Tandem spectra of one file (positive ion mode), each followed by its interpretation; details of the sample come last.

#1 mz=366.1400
	{73.982, 34}
	{90.977, 40}
	{98.060, 59}
	{98.945, 34}
	{126.055, 144} "C6H8NO2+"
	{138.055, 999} "C7H8NO2+"
	{144.066, 158} "C6H10NO3+"
	{156.991, 35}
	{168.065, 287} "C8H10NO3+"
	{186.077, 147} "C8H12NO4+"
	{204.087, 140} "C8H14NO5+"
	{366.143, 79} "C14H24NO10+ precursor"
Call: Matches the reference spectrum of Gal.beta.1-4GlcNAc. Formula C14H25NO11, ion [M+H-H2O]+, structure C1(O)C(NC(C)=O)C(O)OC(CO)C1OC1OC(CO)C(O)C(O)C1O. Could also be Glycan Lacto-N-biose (CC(=O)NC1C(O)OC(CO)C(O)C1OC1OC(CO)C(O)C(O)C1O). (Organooxygen compounds). RT 133 s.

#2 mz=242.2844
	{50.023, 30}
	{57.070, 551} "C4H9+"
	{71.086, 481} "C5H11+"
	{84.085, 33}
	{85.101, 222} "C6H13+"
	{208.884, 172}
	{231.901, 51}
	{242.284, 999} "C16H36N+ precursor"
Call: Composition C16H36N+; not identified further. Class: Organonitrogen compounds. (p = 1.00). RT 138 s.

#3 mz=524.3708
	{60.081, 41} "C3H10N+"
	{86.097, 170} "C5H12N+"
	{104.107, 791} "C5H14NO+"
	{115.959, 50}
	{133.970, 250}
	{184.074, 999} "C5H15NO4P+"
	{524.373, 58} "C26H55NO7P+ precursor"
Call: [M+H]+ of LPC 18:0, C26H54NO7P (rule-based lipid annotation). RT 140 s.

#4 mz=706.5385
	{86.097, 109} "C5H12N+"
	{115.959, 24}
	{117.959, 26}
	{125.000, 21}
	{133.970, 133}
	{184.074, 999} "C5H15NO4P+"
	{185.077, 109}
	{186.078, 34}
	{348.062, 20}
Call: phosphatidylcholine; PC 30:0; C38H76NO8P; [M+H]+. Sum composition; the individual chains are not resolved. RT 145 s.

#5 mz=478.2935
	{55.055, 44} "C4H7+"
	{62.061, 109} "C2H8NO+"
	{67.055, 91} "C5H7+"
	{69.070, 51} "C5H9+"
	{81.070, 211} "C6H9+"
	{86.097, 317}
	{95.086, 80} "C7H11+"
	{122.899, 56}
	{133.970, 66}
	{237.279, 62}
	{271.845, 59}
	{337.275, 999} "C21H37O3+"
	{386.235, 60}
	{421.390, 60}
	{442.436, 60}
Call: Lipid: LPE 18:2 (C23H44NO7P, [M+H]+). RT 145 s.

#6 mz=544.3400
	{86.097, 115} "C5H12N+"
	{104.107, 175} "C5H14NO+"
	{125.000, 45} "C2H6O4P+"
	{184.074, 999} "C5H15NO4P+"
	{185.077, 20}
Call: lysophosphatidylcholine; LPC 20:4; C28H50NO7P; [M+H]+. RT 146 s.

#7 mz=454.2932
	{57.070, 110} "C4H9+"
	{62.061, 217} "C2H8NO+"
	{67.054, 21}
	{71.086, 124} "C5H11+"
	{83.086, 33}
	{85.101, 58} "C6H13+"
	{95.085, 61} "C7H11+"
	{155.011, 83} "C3H8O5P+"
	{282.279, 84} "C18H36NO+"
	{313.274, 999} "C19H37O3+"
	{314.278, 65}
Call: [M+H]+ of LPE 16:0, C21H44NO7P (rule-based lipid annotation). The spectrum gives chain length, not branching or attachment site. RT 149 s.

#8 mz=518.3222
	{57.071, 27} "C4H9+"
	{82.955, 29}
	{86.097, 179} "C5H12N+"
	{91.913, 21}
	{104.107, 999} "C5H14NO+"
	{122.920, 24}
	{146.982, 158} "C2H5NaO4P+"
	{225.147, 25}
	{313.274, 45} "C19H37O3+"
	{321.004, 29}
	{402.466, 27}
	{459.249, 404} "C21H41NaO7P+"
	{460.251, 34}
	{518.321, 59} "C24H50NNaO7P+ precursor"
Call: LPC 16:0, C24H50NO7P, [M+Na]+ (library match). Class: lysophosphatidylcholine. RT 149 s.

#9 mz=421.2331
	{71.086, 21} "C5H11+"
	{80.873, 21}
	{81.070, 19}
	{86.097, 29}
	{95.086, 24} "C7H11+"
	{125.000, 29}
	{146.982, 477} "C2H5NaO4P+"
	{155.011, 29}
	{163.986, 27}
	{177.002, 25}
	{184.074, 27}
	{203.045, 34} "C6H13NaO4P+"
	{221.055, 145} "C6H15NaO5P+"
	{227.857, 24}
	{321.144, 347} "C12H27NaO6P+"
	{321.179, 38}
	{355.192, 28}
	{421.233, 999} "C18H39NaO7P+ precursor"
Call: Likely formula C18H39O7P ([M+Na]+, ion C18H39NaO7P+). Class: Organic phosphoric acids and derivatives. (p = 0.97). RT 155 s.

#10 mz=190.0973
	{86.122, 15}
	{107.060, 96} "C6H7N2+"
	{108.055, 21} "C5H6N3+"
	{139.060, 17}
	{148.087, 182} "C8H10N3+"
	{149.070, 89} "C8H9N2O+"
	{149.082, 90}
	{149.106, 79}
	{150.103, 21}
	{162.102, 35} "C9H12N3+"
	{172.087, 141} "C10H10N3+"
	{173.082, 40}
	{190.096, 999} "C10H12N3O+ precursor"
Call: Composition C10H12N3O+; not identified further. (p = 1.00). RT 346 s.

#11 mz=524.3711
	{60.081, 43} "C3H10N+"
	{64.978, 39}
	{77.972, 34}
	{86.097, 246} "C5H12N+"
	{91.892, 37}
	{104.107, 950} "C5H14NO+"
	{112.860, 38}
	{125.000, 80} "C2H6O4P+"
	{184.074, 999} "C5H15NO4P+"
	{184.890, 152}
	{252.876, 48}
	{332.039, 41}
	{455.678, 45}
	{488.242, 40}
	{524.375, 64} "C26H55NO7P+ precursor"
Call: Lipid: LPC 18:0 (C26H54NO7P, [M+H]+). RT 347 s.

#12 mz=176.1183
	{94.065, 25} "C6H8N+"
	{95.060, 18} "C5H7N2+"
	{108.081, 16} "C7H10N+"
	{133.076, 21} "C8H9N2+"
	{134.072, 69} "C7H8N3+"
	{135.055, 25}
	{135.067, 26}
	{135.092, 75} "C8H11N2+"
	{136.076, 16}
	{136.087, 63} "C7H10N3+"
	{136.099, 52} "C8H12N2+•"
	{137.095, 25} "C7H11N3+•"
	{148.087, 93} "C8H10N3+"
	{149.107, 22} "C9H13N2+"
	{150.103, 18} "C8H12N3+"
	{154.097, 16}
	{158.071, 41}
	{159.066, 43}
	{159.091, 36} "C10H11N2+"
	{160.087, 22} "C9H10N3+"
	{161.095, 32} "C9H11N3+•"
	{176.118, 999} "C10H14N3+ precursor"
Call: Composition C10H14N3+; not identified further. (p = 0.99). RT 347 s.

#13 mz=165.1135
	{59.061, 50} "C2H7N2+"
	{66.034, 50} "C4H4N+"
	{72.937, 25}
	{83.061, 822} "C4H7N2+"
	{84.064, 18}
	{107.060, 55} "C6H7N2+"
	{113.964, 45}
	{115.964, 69}
	{116.972, 25}
	{123.092, 71} "C7H11N2+"
	{124.087, 472} "C6H10N3+"
	{125.071, 52}
	{125.082, 167} "C5H9N4+"
	{131.975, 22}
	{133.975, 26}
	{147.092, 50}
	{148.087, 674} "C8H10N3+"
	{149.071, 18}
	{149.082, 45} "C7H9N4+"
	{149.091, 18}
	{165.114, 999} "C8H13N4+ precursor"
Call: Composition C8H13N4+; not identified further. (p = 1.00). RT 347 s.

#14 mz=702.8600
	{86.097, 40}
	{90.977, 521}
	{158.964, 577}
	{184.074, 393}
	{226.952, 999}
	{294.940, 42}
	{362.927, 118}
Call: Not annotated. RT 349 s.

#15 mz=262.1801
	{57.070, 75} "C4H9+"
	{58.066, 268} "C3H8N+"
	{58.975, 8}
	{59.061, 12}
	{62.968, 9}
	{64.929, 8}
	{68.074, 12}
	{71.967, 9}
	{74.008, 10}
	{90.977, 39}
	{111.975, 9}
	{124.087, 42}
	{138.103, 20}
	{147.935, 13}
	{164.107, 10}
	{177.114, 10}
	{178.159, 65} "C12H20N+"
	{189.092, 61} "C12H13O2+"
	{217.160, 10}
	{245.153, 37} "C16H21O2+"
	{262.180, 999} "C16H24NO2+ precursor"
Call: Composition C16H24NO2+; not identified further. (p = 1.00). RT 350 s.

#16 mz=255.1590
	{51.941, 34}
	{57.070, 118} "C4H9+"
	{95.086, 82} "C7H11+"
	{109.101, 237} "C8H13+"
	{125.097, 57} "C8H13O+"
	{135.080, 26}
	{137.096, 88} "C9H13O+"
	{139.075, 134} "C8H11O2+"
	{149.132, 117} "C11H17+"
	{151.112, 26}
	{151.149, 110} "C11H19+"
	{167.143, 115} "C11H19O+"
	{191.143, 56} "C13H19O+"
	{191.882, 20}
	{193.158, 61} "C13H21O+"
	{195.138, 999} "C12H19O2+"
	{196.142, 65}
	{209.891, 29}
	{255.159, 64} "C14H23O4+ precursor"
Call: Likely formula C14H22O4 ([M+H]+, ion C14H23O4+). (p = 0.90). RT 619 s.

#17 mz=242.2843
	{57.070, 224} "C4H9+"
	{71.086, 221} "C5H11+"
	{85.101, 24} "C6H13+"
	{130.159, 97} "C8H20N+"
	{163.062, 26}
	{208.884, 96}
	{231.901, 40}
	{236.879, 37}
	{242.284, 999} "C16H36N+ precursor"
Call: Composition C16H36N+; not identified further. Class: Organonitrogen compounds. (p = 1.00). RT 620 s.

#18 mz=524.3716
	{60.081, 49} "C3H10N+"
	{62.967, 44}
	{72.938, 49}
	{86.097, 252} "C5H12N+"
	{90.073, 40}
	{104.107, 792} "C5H14NO+"
	{113.964, 73}
	{115.959, 102}
	{125.000, 57} "C2H6O4P+"
	{133.970, 358}
	{152.152, 45}
	{184.073, 999} "C5H15NO4P+"
	{187.783, 47}
Call: Lipid: LPC 18:0 (C26H54NO7P, [M+H]+). Branching and the place of the chain on the backbone are not determined. RT 620 s.

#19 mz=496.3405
	{60.081, 48} "C3H10N+"
	{83.079, 49}
	{86.096, 127} "C5H12N+"
	{104.107, 976} "C5H14NO+"
	{133.970, 117}
	{184.073, 999} "C5H15NO4P+"
	{337.265, 56}
	{394.658, 54}
	{478.326, 63}
	{496.342, 110} "C24H51NO7P+ precursor"
Call: Fragments are those of a lysophosphatidylcholine. Mass fits LPC 16:0, C24H50NO7P, as [M+H]+. RT 621 s.

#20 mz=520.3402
	{60.081, 26}
	{86.097, 174} "C5H12N+"
	{104.107, 156} "C5H14NO+"
	{125.000, 26}
	{184.073, 999} "C5H15NO4P+"
	{520.342, 20} "C26H51NO7P+ precursor"
Call: lysophosphatidylcholine; LPC 18:2; C26H50NO7P; [M+H]+. RT 626 s.

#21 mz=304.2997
	{58.066, 45} "C3H8N+"
	{59.944, 38}
	{68.921, 41}
	{80.050, 64} "C5H6N+"
	{90.977, 71}
	{91.054, 305} "C7H7+"
	{212.238, 221} "C14H30N+"
	{266.077, 58}
	{304.300, 999} "C21H38N+ precursor"
Call: Benzododecinium, CCCCCCCCCCCC[N+](C)(C)Cc1ccccc1 or a close isomer (C21H38N, [M]+). Class: Benzene and substituted derivatives. (p = 0.91). RT 628 s.
Candidates for C21H38N [M]+, with the chance of each: Benzododecinium, CCCCCCCCCCCC[N+](C)(C)Cc1ccccc1, p=46% | other, p=54%

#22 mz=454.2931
	{57.070, 138} "C4H9+"
	{62.060, 283} "C2H8NO+"
	{69.012, 31}
	{70.100, 26}
	{71.086, 63} "C5H11+"
	{85.101, 70} "C6H13+"
	{95.085, 69} "C7H11+"
	{98.984, 33}
	{108.103, 31}
	{155.010, 52} "C3H8O5P+"
	{239.237, 47} "C16H31O+"
	{282.279, 40} "C18H36NO+"
	{313.274, 999} "C19H37O3+"
	{314.276, 138}
Call: Level 3: LPE 16:0 | C21H44NO7P | [M+H]+. The spectrum gives chain length, not branching or attachment site. RT 629 s.

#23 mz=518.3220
	{80.114, 23}
	{86.097, 176} "C5H12N+"
	{96.910, 23}
	{104.107, 999} "C5H14NO+"
	{123.007, 28}
	{146.982, 186} "C2H5NaO4P+"
	{221.771, 27}
	{251.952, 23}
	{313.275, 50} "C19H37O3+"
	{459.249, 420} "C21H41NaO7P+"
	{460.255, 32}
	{518.323, 93} "C24H50NNaO7P+ precursor"
Call: [M+Na]+ of LPC 16:0, C24H50NO7P; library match, given at the level the spectrum supports. Compound class: lysophosphatidylcholine. RT 630 s.

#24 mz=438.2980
	{57.070, 61}
	{75.044, 52}
	{84.081, 135} "C5H10N+"
	{113.000, 237}
	{155.011, 45} "C3H8O5P+"
	{158.017, 37}
	{169.026, 64}
	{266.285, 999} "C18H36N+"
	{284.295, 581} "C18H38NO+"
	{358.275, 44}
	{420.288, 94} "C21H43NO5P+"
	{438.299, 169} "C21H45NO6P+ precursor"
Call: [M+H]+ of C21H44NO6P. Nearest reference: LPE O-16:1; the fit is partial. Class: ether lysophosphatidylethanolamine. RT 631 s.

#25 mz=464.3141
	{59.056, 62}
	{63.092, 62}
	{67.055, 87} "C5H7+"
	{80.925, 77}
	{81.070, 118} "C6H9+"
	{109.101, 84} "C8H13+"
	{292.300, 999} "C20H38N+"
	{310.312, 537} "C20H40NO+"
	{390.282, 87}
	{446.304, 140} "C23H45NO5P+"
	{464.313, 139} "C23H47NO6P+ precursor"
Call: [M+H]+ of LPE O-18:2, C23H46NO6P. (p = 0.93). RT 633 s.

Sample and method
MS platform: Q Exactive
Sample: run type: blank; method: reverse phase C18, positive ESI, Q Exactive
Title: ABX 3D Mouse Plates 1-16
Keywords: 3DMouse
